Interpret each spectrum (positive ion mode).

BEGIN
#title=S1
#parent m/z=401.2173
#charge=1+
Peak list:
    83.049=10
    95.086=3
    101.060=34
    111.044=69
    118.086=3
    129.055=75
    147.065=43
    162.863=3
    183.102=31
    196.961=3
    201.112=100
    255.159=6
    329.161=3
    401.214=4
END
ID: Composition C20H33O8+; not identified further. Likely class: Carboxylic acids and derivatives. Estimated probability 1.00. Retention time: 0.2 min.
Peak assignments: m/z 83.049 C5H7O+; m/z 101.060 C5H9O2+; m/z 111.044 C6H7O2+; m/z 129.055 C6H9O3+; m/z 147.065 C6H11O4+; m/z 183.102 C10H15O3+; m/z 201.112 C10H17O4+; m/z 255.159 C14H23O4+ (C6H10O4 lost); m/z 401.214 C20H33O8+ (precursor)

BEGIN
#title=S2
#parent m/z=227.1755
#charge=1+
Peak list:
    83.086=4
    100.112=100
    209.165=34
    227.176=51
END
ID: Composition C12H23N2O2+; not identified further. Estimated probability 1.00. Retention time: 0.3 min.
Peak assignments: m/z 83.086 C6H11+ (C6H12N2O2 lost); m/z 100.112 C6H14N+ (C6H9NO2 lost); m/z 209.165 C12H21N2O+ (H2O lost); m/z 227.176 C12H23N2O2+ (precursor)

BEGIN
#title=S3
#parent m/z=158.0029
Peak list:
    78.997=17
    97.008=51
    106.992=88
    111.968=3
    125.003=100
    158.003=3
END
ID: No confident match or formula. Retention time: 0.6 min.

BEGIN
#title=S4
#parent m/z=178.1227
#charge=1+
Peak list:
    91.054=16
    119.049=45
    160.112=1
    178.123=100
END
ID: Composition C11H16NO+; not identified further. Estimated probability 1.00. Retention time: 0.7 min.
Peak assignments: m/z 91.054 C7H7+ (C4H9NO lost); m/z 119.049 C8H7O+ (C3H9N lost); m/z 178.123 C11H16NO+ (precursor)

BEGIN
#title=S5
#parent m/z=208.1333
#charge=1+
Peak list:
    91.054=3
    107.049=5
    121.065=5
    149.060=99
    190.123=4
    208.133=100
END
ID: Composition C12H18NO2+; not identified further. Estimated probability 1.00. Retention time: 0.7 min.
Peak assignments: m/z 107.049 C7H7O+ (C5H11NO lost); m/z 121.065 C8H9O+ (C4H9NO lost); m/z 149.060 C9H9O2+ (C3H9N lost); m/z 208.133 C12H18NO2+ (precursor)

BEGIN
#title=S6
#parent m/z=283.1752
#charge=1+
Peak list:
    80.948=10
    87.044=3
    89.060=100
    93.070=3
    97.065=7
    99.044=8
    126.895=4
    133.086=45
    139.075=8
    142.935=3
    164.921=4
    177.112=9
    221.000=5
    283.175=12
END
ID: Tentative: Hexaethylene glycol (C12H26O7, [M+H]+), OCCOCCOCCOCCOCCOCCO, or a close isomer. (Organooxygen compounds). Retention time: 0.7 min.
Peak assignments: m/z 87.044 C4H7O2+ (C8H20O5 lost); m/z 89.060 C4H9O2+ (C8H18O5 lost); m/z 177.112 C8H17O4+ (C4H10O3 lost); m/z 283.175 C12H27O7+ (precursor)

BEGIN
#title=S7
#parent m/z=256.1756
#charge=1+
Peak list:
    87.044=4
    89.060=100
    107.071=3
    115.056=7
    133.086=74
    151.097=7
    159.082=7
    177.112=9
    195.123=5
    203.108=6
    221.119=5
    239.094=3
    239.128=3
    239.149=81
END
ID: [M+NH4]+ of C10H22O6: pentaethylene glycol, OCCOCCOCCOCCOCCO. Likely class: Organooxygen compounds. Estimated probability 0.90. Retention time: 0.8 min.
Candidates for C10H22O6 [M+NH4]+, with the chance of each: pentaethylene glycol, OCCOCCOCCOCCOCCO 0.90; none of these 0.10
Peak assignments: m/z 87.044 C4H7O2+ (C6H19NO4 lost); m/z 89.060 C4H9O2+ (C6H17NO4 lost); m/z 151.097 C6H15O4+ (C4H11NO2 lost); m/z 177.112 C8H17O4+ (C2H9NO2 lost); m/z 195.123 C8H19O5+ (C2H7NO lost); m/z 239.149 C10H23O6+ (NH3 lost)

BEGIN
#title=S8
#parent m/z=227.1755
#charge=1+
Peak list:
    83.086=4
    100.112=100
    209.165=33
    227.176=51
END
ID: Composition C12H23N2O2+; not identified further. Estimated probability 1.00. Retention time: 0.9 min.
Peak assignments: m/z 83.086 C6H11+ (C6H12N2O2 lost); m/z 100.112 C6H14N+ (C6H9NO2 lost); m/z 209.165 C12H21N2O+ (H2O lost); m/z 227.176 C12H23N2O2+ (precursor)

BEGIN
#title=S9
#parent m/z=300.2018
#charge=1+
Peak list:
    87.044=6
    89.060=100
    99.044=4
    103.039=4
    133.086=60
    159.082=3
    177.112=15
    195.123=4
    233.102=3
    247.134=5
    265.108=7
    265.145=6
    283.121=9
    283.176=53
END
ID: [M+NH4]+ of C12H26O7: Hexaethylene glycol, OCCOCCOCCOCCOCCOCCO. Likely class: Organooxygen compounds. Estimated probability 0.92. Retention time: 1.0 min.
Candidates for C12H26O7 [M+NH4]+, with the chance of each: Hexaethylene glycol, OCCOCCOCCOCCOCCOCCO 0.92; none of these 0.08
Peak assignments: m/z 87.044 C4H7O2+; m/z 89.060 C4H9O2+; m/z 195.123 C8H19O5+ (C4H11NO2 lost); m/z 283.176 C12H27O7+ (NH3 lost)

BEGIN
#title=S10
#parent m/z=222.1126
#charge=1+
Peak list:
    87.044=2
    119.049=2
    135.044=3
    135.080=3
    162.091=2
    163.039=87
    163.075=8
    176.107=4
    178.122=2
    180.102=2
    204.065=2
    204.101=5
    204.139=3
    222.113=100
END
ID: Composition C12H16NO3+; not identified further. Estimated probability 0.99. Retention time: 1.2 min.
Peak assignments: m/z 163.039 C9H7O3+ (C3H9N lost); m/z 163.075 C10H11O2+ (C2H5NO lost); m/z 176.107 C11H14NO+ (CH2O2 lost); m/z 204.101 C12H14NO2+ (H2O lost); m/z 222.113 C12H16NO3+ (precursor)

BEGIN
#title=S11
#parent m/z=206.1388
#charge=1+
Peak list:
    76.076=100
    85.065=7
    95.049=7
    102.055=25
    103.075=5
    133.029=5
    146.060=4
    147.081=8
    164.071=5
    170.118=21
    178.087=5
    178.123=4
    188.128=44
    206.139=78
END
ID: Formula C9H19NO4, ion [M+H]+. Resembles Dexpanthenol (CC(C)(CO)C(O)C(=O)NCCCO) but not peak for peak; possibly an isomer. Class: Lipids and lipid-like molecules > Fatty Acyls. Retention time: 1.5 min.
Peak assignments: m/z 76.076 C3H10NO+ (C6H10O3 lost); m/z 85.065 C5H9O+ (C4H11NO3 lost); m/z 95.049 C6H7O+ (C3H13NO3 lost); m/z 102.055 C4H8NO2+ (C5H12O2 lost); m/z 103.075 C5H11O2+ (C4H9NO2 lost); m/z 170.118 C9H16NO2+ (2 H2O lost); m/z 188.128 C9H18NO3+ (H2O lost); m/z 206.139 C9H20NO4+ (precursor)

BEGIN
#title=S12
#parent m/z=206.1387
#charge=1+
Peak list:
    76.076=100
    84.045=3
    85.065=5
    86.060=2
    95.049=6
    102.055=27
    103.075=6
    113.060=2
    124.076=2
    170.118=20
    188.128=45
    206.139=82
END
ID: [M+H]+, C9H19NO4, CC(C)(CO)C(O)C(=O)NCCCO, Dexpanthenol [level 2]. (Lipids and lipid-like molecules > Fatty Acyls). Retention time: 1.9 min.
Peak assignments: m/z 76.076 C3H10NO+ (C6H10O3 lost); m/z 84.045 C4H6NO+ (C5H14O3 lost); m/z 85.065 C5H9O+ (C4H11NO3 lost); m/z 86.060 C4H8NO+ (C5H12O3 lost); m/z 95.049 C6H7O+ (C3H13NO3 lost); m/z 102.055 C4H8NO2+ (C5H12O2 lost); m/z 103.075 C5H11O2+ (C4H9NO2 lost); m/z 113.060 C6H9O2+ (C3H11NO2 lost); m/z 124.076 C7H10NO+ (C2H10O3 lost); m/z 170.118 C9H16NO2+ (2 H2O lost); m/z 188.128 C9H18NO3+ (H2O lost); m/z 206.139 C9H20NO4+ (precursor)

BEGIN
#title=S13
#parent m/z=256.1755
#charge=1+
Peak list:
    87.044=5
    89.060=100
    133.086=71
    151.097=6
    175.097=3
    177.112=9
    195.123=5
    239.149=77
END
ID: [M+NH4]+ of C10H22O6: pentaethylene glycol, OCCOCCOCCOCCOCCO. Likely class: Organooxygen compounds. Estimated probability 0.91. Retention time: 1.9 min.
Candidates for C10H22O6 [M+NH4]+, with the chance of each: pentaethylene glycol, OCCOCCOCCOCCOCCO 0.91; none of these 0.09
Peak assignments: m/z 87.044 C4H7O2+ (C6H19NO4 lost); m/z 89.060 C4H9O2+ (C6H17NO4 lost); m/z 151.097 C6H15O4+ (C4H11NO2 lost); m/z 177.112 C8H17O4+ (C2H9NO2 lost); m/z 195.123 C8H19O5+ (C2H7NO lost); m/z 239.149 C10H23O6+ (NH3 lost)

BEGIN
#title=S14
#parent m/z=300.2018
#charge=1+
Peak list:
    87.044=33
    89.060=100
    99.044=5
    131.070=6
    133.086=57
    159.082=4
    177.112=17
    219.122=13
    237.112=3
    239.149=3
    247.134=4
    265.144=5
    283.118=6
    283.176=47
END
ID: [M+NH4]+ of C12H26O7: Hexaethylene glycol, OCCOCCOCCOCCOCCOCCO. Likely class: Organooxygen compounds. Estimated probability 0.91. Retention time: 2.0 min.
Candidates for C12H26O7 [M+NH4]+, with the chance of each: Hexaethylene glycol, OCCOCCOCCOCCOCCOCCO 0.91; none of these 0.09
Peak assignments: m/z 87.044 C4H7O2+; m/z 89.060 C4H9O2+; m/z 99.044 C5H7O2+; m/z 131.070 C6H11O3+ (C6H19NO4 lost); m/z 283.176 C12H27O7+ (NH3 lost)

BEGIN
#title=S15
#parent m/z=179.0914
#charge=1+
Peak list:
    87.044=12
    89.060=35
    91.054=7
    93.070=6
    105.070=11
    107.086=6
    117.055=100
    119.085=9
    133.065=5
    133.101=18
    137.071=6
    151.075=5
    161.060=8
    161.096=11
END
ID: C7H15O5+; most likely C7H14O5 as [M+H]+. No structure assigned. Estimated probability 0.99. Retention time: 2.0 min.
Peak assignments: m/z 87.044 C4H7O2+ (C3H8O3 lost); m/z 89.060 C4H9O2+ (C3H6O3 lost); m/z 117.055 C5H9O3+ (C2H6O2 lost)

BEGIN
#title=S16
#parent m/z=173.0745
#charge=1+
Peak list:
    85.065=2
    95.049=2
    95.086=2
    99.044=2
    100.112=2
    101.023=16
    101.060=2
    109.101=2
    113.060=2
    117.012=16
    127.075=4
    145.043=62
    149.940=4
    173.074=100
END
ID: C7H13N2OS+; most likely C7H12N2OS as [M+H]+. No structure assigned. Estimated probability 0.90. Retention time: 2.3 min.
Peak assignments: m/z 117.012 C3H5N2OS+ (C4H8 lost); m/z 145.043 C5H9N2OS+ (C2H4 lost); m/z 173.074 C7H13N2OS+ (precursor)

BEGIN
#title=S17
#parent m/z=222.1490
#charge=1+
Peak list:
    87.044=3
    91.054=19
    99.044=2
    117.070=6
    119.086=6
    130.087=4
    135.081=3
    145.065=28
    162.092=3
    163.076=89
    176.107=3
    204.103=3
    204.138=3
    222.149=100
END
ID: Composition C13H20NO2+; not identified further. Estimated probability 1.00. Retention time: 2.3 min.
Peak assignments: m/z 91.054 C7H7+ (C6H13NO2 lost); m/z 117.070 C9H9+ (C4H11NO2 lost); m/z 119.086 C9H11+ (C4H9NO2 lost); m/z 130.087 C6H12NO2+ (C7H8 lost); m/z 145.065 C10H9O+ (C3H11NO lost); m/z 163.076 C10H11O2+ (C3H9N lost); m/z 222.149 C13H20NO2+ (precursor)

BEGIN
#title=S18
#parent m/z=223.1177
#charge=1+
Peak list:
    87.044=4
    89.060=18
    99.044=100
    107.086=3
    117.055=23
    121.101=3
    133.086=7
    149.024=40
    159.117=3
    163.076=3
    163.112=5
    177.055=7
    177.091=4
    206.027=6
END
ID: C9H19O6+; most likely C9H18O6 as [M+H]+. No structure assigned. Estimated probability 0.93. Retention time: 2.4 min.
Candidates for C9H18O6 [M+H]+, with the chance of each: 2-[2-(2-hydroxyethoxy)ethoxy]ethyl 2-hydroxypropanoate, CC(O)C(=O)OCCOCCOCCO 0.21; O=C(CCO)OCCOCCOCCO (in silico) 0.12; none of these 0.67
Peak assignments: m/z 87.044 C4H7O2+ (C5H12O4 lost); m/z 89.060 C4H9O2+ (C5H10O4 lost); m/z 99.044 C5H7O2+ (C4H12O4 lost); m/z 117.055 C5H9O3+ (C4H10O3 lost)

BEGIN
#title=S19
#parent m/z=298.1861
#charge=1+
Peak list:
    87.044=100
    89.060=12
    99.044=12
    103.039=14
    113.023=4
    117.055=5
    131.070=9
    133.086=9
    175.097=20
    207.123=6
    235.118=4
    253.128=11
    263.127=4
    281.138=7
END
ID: C12H28NO7+; most likely C12H24O7 as [M+NH4]+. No structure assigned. Estimated probability 0.94. Retention time: 2.5 min.
Candidates for C12H24O7 [M+NH4]+, with the chance of each: O=CCOCCOCCOCCOCCOCCO 0.19; 1,4,7,10,13,16-hexaoxacyclooctadecan-2-ol, OC1COCCOCCOCCOCCOCCO1 0.06; none of these 0.75
Peak assignments: m/z 87.044 C4H7O2+; m/z 89.060 C4H9O2+; m/z 99.044 C5H7O2+ (C7H21NO5 lost); m/z 103.039 C4H7O3+ (C8H21NO4 lost); m/z 113.023 C5H5O3+ (C7H23NO4 lost); m/z 117.055 C5H9O3+ (C7H19NO4 lost); m/z 131.070 C6H11O3+ (C6H17NO4 lost); m/z 207.123 C9H19O5+ (C3H9NO2 lost); m/z 253.128 C10H21O7+ (C2H7N lost)

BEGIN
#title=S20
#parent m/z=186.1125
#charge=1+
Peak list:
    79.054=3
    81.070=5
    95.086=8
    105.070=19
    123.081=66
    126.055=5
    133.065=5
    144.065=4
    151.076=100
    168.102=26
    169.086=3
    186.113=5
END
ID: Composition C9H16NO3+; not identified further. Estimated probability 1.00. Retention time: 2.8 min.
Peak assignments: m/z 81.070 C6H9+ (C3H7NO3 lost); m/z 95.086 C7H11+ (C2H5NO3 lost); m/z 105.070 C8H9+ (CH7NO3 lost); m/z 123.081 C8H11O+ (CH5NO2 lost); m/z 126.055 C6H8NO2+ (C3H8O lost); m/z 133.065 C9H9O+ (2 H2O + NH3 lost); m/z 151.076 C9H11O2+ (H2O + NH3 lost); m/z 168.102 C9H14NO2+ (H2O lost); m/z 186.113 C9H16NO3+ (precursor)

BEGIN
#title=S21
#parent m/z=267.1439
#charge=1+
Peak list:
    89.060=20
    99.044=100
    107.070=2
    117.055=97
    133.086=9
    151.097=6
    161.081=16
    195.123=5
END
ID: Composition C11H23O7+; not identified further. Estimated probability 1.00. Retention time: 2.8 min.
Peak assignments: m/z 89.060 C4H9O2+ (C7H14O5 lost); m/z 99.044 C5H7O2+ (C6H16O5 lost); m/z 117.055 C5H9O3+ (C6H14O4 lost); m/z 151.097 C6H15O4+ (C5H8O3 lost); m/z 161.081 C7H13O4+ (C4H10O3 lost); m/z 195.123 C8H19O5+ (C3H4O2 lost)

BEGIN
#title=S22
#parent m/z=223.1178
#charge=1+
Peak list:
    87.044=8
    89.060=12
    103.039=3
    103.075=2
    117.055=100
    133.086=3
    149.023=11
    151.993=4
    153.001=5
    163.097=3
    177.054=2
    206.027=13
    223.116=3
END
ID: C9H19O6+; most likely C9H18O6 as [M+H]+. No structure assigned. Estimated probability 0.99. Retention time: 2.8 min.
Candidates for C9H18O6 [M+H]+, with the chance of each: 2-[2-(2-hydroxyethoxy)ethoxy]ethyl 2-methoxyacetate, COCC(=O)OCCOCCOCCO 0.13; methyl 2-[2-[2-(2-hydroxyethoxy)ethoxy]ethoxy]acetate, COC(=O)COCCOCCOCCO 0.10; none of these 0.77
Peak assignments: m/z 87.044 C4H7O2+ (C5H12O4 lost); m/z 89.060 C4H9O2+ (C5H10O4 lost); m/z 117.055 C5H9O3+ (C4H10O3 lost); m/z 223.116 C9H19O6+ (precursor)

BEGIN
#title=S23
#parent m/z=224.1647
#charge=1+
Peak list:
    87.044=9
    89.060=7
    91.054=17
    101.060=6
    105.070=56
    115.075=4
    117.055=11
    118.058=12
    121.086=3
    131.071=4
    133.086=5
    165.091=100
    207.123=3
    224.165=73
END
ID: Composition C13H22NO2+; not identified further. Estimated probability 1.00. Retention time: 2.8 min.
Peak assignments: m/z 87.044 C4H7O2+ (C9H15N lost); m/z 91.054 C7H7+ (C6H15NO2 lost); m/z 101.060 C5H9O2+ (C8H13N lost); m/z 105.070 C8H9+ (C5H13NO2 lost); m/z 115.075 C6H11O2+ (C7H11N lost); m/z 165.091 C10H13O2+ (C3H9N lost); m/z 224.165 C13H22NO2+ (precursor)

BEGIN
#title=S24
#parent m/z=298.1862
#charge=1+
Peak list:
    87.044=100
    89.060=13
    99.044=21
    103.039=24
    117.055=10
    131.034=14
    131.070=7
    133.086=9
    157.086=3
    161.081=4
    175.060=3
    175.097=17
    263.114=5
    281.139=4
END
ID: C12H28NO7+; most likely C12H24O7 as [M+NH4]+. No structure assigned. Estimated probability 0.94. Retention time: 2.9 min.
Candidates for C12H24O7 [M+NH4]+, with the chance of each: O=CCOCCOCCOCCOCCOCCO 0.19; 1,4,7,10,13,16-hexaoxacyclooctadecan-2-ol, OC1COCCOCCOCCOCCOCCO1 0.06; none of these 0.75
Peak assignments: m/z 87.044 C4H7O2+; m/z 89.060 C4H9O2+; m/z 99.044 C5H7O2+ (C7H21NO5 lost); m/z 103.039 C4H7O3+ (C8H21NO4 lost); m/z 117.055 C5H9O3+ (C7H19NO4 lost); m/z 131.034 C5H7O4+ (C7H21NO3 lost); m/z 131.070 C6H11O3+ (C6H17NO4 lost)

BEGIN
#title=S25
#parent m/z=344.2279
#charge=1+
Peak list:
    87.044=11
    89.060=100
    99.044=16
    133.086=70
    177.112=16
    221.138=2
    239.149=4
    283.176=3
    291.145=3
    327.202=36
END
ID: [M+NH4]+ of C14H30O8: heptaethylene glycol, OCCOCCOCCOCCOCCOCCOCCO. Likely class: Organooxygen compounds. Estimated probability 0.95. Retention time: 2.9 min.
Candidates for C14H30O8 [M+NH4]+, with the chance of each: heptaethylene glycol, OCCOCCOCCOCCOCCOCCOCCO 0.95; none of these 0.05
Peak assignments: m/z 87.044 C4H7O2+; m/z 89.060 C4H9O2+; m/z 99.044 C5H7O2+; m/z 177.112 C8H17O4+ (C6H17NO4 lost); m/z 327.202 C14H31O8+ (NH3 lost)

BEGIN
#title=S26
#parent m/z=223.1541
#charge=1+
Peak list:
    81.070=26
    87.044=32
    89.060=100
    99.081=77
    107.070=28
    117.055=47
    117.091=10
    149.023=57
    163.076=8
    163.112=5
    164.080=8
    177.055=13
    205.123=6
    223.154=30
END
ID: C10H23O5+; most likely C10H22O5 as [M+H]+. No structure assigned. Estimated probability 0.97. Retention time: 3.0 min.
Peak assignments: m/z 81.070 C6H9+ (C4H14O5 lost); m/z 87.044 C4H7O2+ (C6H16O3 lost); m/z 89.060 C4H9O2+ (C6H14O3 lost); m/z 99.081 C6H11O+ (C4H12O4 lost); m/z 107.070 C4H11O3+ (C6H12O2 lost); m/z 117.055 C5H9O3+ (C5H14O2 lost); m/z 117.091 C6H13O2+ (C4H10O3 lost); m/z 223.154 C10H23O5+ (precursor)

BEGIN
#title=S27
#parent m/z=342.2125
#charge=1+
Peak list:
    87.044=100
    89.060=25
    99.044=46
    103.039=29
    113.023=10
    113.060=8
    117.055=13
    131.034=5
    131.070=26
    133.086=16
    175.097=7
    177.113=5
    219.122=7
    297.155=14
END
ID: C14H32NO8+; most likely C14H28O8 as [M+NH4]+. No structure assigned. Estimated probability 0.98. Retention time: 3.0 min.
Peak assignments: m/z 87.044 C4H7O2+; m/z 89.060 C4H9O2+; m/z 99.044 C5H7O2+; m/z 103.039 C4H7O3+; m/z 113.023 C5H5O3+; m/z 113.060 C6H9O2+; m/z 117.055 C5H9O3+; m/z 131.034 C5H7O4+; m/z 131.070 C6H11O3+; m/z 175.097 C8H15O4+ (C6H17NO4 lost); m/z 177.113 C8H17O4+ (C6H15NO4 lost); m/z 297.155 C12H25O8+ (C2H7N lost)

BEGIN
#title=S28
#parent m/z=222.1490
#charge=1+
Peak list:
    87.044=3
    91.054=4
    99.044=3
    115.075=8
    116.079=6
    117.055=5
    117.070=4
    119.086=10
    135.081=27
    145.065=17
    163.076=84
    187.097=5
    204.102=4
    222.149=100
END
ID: Composition C13H20NO2+; not identified further. Estimated probability 1.00. Retention time: 3.1 min.
Peak assignments: m/z 91.054 C7H7+ (C6H13NO2 lost); m/z 99.044 C5H7O2+ (C8H13N lost); m/z 115.075 C6H11O2+ (C7H9N lost); m/z 117.070 C9H9+ (C4H11NO2 lost); m/z 119.086 C9H11+ (C4H9NO2 lost); m/z 135.081 C9H11O+ (C4H9NO lost); m/z 145.065 C10H9O+ (C3H11NO lost); m/z 163.076 C10H11O2+ (C3H9N lost); m/z 222.149 C13H20NO2+ (precursor)

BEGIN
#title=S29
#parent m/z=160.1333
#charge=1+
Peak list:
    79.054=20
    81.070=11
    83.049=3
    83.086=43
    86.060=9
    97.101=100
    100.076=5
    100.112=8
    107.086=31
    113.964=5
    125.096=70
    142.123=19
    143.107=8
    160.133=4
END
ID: Composition C8H18NO2+; not identified further. Estimated probability 1.00. Retention time: 3.2 min.
Peak assignments: m/z 79.054 C6H7+ (C2H11NO2 lost); m/z 81.070 C6H9+ (C2H9NO2 lost); m/z 83.086 C6H11+ (C2H7NO2 lost); m/z 86.060 C4H8NO+ (C4H10O lost); m/z 97.101 C7H13+ (CH5NO2 lost); m/z 100.076 C5H10NO+ (C3H8O lost); m/z 100.112 C6H14N+ (C2H4O2 lost); m/z 107.086 C8H11+ (2 H2O + NH3 lost); m/z 125.096 C8H13O+ (H2O + NH3 lost); m/z 142.123 C8H16NO+ (H2O lost); m/z 143.107 C8H15O2+ (NH3 lost); m/z 160.133 C8H18NO2+ (precursor)

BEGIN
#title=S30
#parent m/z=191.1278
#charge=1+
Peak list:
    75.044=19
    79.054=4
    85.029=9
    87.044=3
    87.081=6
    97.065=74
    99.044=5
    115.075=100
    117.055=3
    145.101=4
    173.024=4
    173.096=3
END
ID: Composition C9H19O4+; not identified further. Estimated probability 1.00. Retention time: 3.3 min.
Peak assignments: m/z 75.044 C3H7O2+ (C6H12O2 lost); m/z 79.054 C6H7+ (C3H12O4 lost); m/z 85.029 C4H5O2+ (C5H14O2 lost); m/z 87.081 C5H11O+ (C4H8O3 lost); m/z 97.065 C6H9O+ (C3H10O3 lost); m/z 99.044 C5H7O2+ (C4H12O2 lost); m/z 115.075 C6H11O2+ (C3H8O2 lost)

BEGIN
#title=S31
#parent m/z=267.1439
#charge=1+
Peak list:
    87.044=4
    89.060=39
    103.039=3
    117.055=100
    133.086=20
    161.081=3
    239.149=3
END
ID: C11H23O7+; most likely C11H22O7 as [M+H]+. No structure assigned. Likely class: Carboxylic acids and derivatives. Estimated probability 0.98. Retention time: 3.3 min.
Candidates for C11H22O7 [M+H]+, with the chance of each: COC(=O)COCCOCCOCCOCCO 0.37; none of these 0.63
Peak assignments: m/z 89.060 C4H9O2+ (C7H14O5 lost); m/z 117.055 C5H9O3+ (C6H14O4 lost)

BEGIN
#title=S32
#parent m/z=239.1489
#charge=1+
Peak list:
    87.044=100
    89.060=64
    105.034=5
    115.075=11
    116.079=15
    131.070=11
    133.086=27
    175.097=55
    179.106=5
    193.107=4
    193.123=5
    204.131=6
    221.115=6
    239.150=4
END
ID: C10H23O6+; most likely C10H22O6 as [M+H]+. No structure assigned. Estimated probability 0.98. Retention time: 3.3 min.
Candidates for C10H22O6 [M+H]+, with the chance of each: pentaethylene glycol, OCCOCCOCCOCCOCCO 0.07; 1-ethoxy-2-[2-[2-(2-hydroxyethoxy)ethoxy]ethoxy]ethanol, CCOC(O)COCCOCCOCCO 0.07; 2-[2-[2-(2,2-dimethoxyethoxy)ethoxy]ethoxy]ethanol, COC(COCCOCCOCCO)OC 0.06; none of these 0.80
Peak assignments: m/z 87.044 C4H7O2+ (C6H16O4 lost); m/z 89.060 C4H9O2+ (C6H14O4 lost); m/z 105.034 C7H5O+ (C3H18O5 lost); m/z 115.075 C6H11O2+ (C4H12O4 lost); m/z 131.070 C6H11O3+ (C4H12O3 lost); m/z 175.097 C8H15O4+ (C2H8O2 lost); m/z 193.107 C8H17O5+ (C2H6O lost); m/z 239.150 C10H23O6+ (precursor)

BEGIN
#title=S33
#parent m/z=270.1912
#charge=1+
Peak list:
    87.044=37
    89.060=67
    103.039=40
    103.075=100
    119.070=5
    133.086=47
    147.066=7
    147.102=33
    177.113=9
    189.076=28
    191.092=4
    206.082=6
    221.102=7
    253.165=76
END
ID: [M+NH4]+ of C11H24O6: 2,5,8,11,14-Pentaoxahexadecan-16-ol, COCCOCCOCCOCCOCCO. Likely class: Organooxygen compounds. Estimated probability 0.91. Retention time: 3.4 min.
Candidates for C11H24O6 [M+NH4]+, with the chance of each: 2,5,8,11,14-Pentaoxahexadecan-16-ol, COCCOCCOCCOCCOCCO 0.91; none of these 0.09
Peak assignments: m/z 87.044 C4H7O2+ (C7H21NO4 lost); m/z 89.060 C4H9O2+ (C7H19NO4 lost); m/z 103.039 C4H7O3+ (C7H21NO3 lost); m/z 103.075 C5H11O2+ (C6H17NO4 lost); m/z 119.070 C5H11O3+ (C6H17NO3 lost); m/z 147.066 C6H11O4+ (C5H17NO2 lost); m/z 147.102 C7H15O3+ (C4H13NO3 lost); m/z 177.113 C8H17O4+ (C3H11NO2 lost); m/z 253.165 C11H25O6+ (NH3 lost)

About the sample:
Source given for the study: environmental samples
Mass spectrometer: Q Exactive
Study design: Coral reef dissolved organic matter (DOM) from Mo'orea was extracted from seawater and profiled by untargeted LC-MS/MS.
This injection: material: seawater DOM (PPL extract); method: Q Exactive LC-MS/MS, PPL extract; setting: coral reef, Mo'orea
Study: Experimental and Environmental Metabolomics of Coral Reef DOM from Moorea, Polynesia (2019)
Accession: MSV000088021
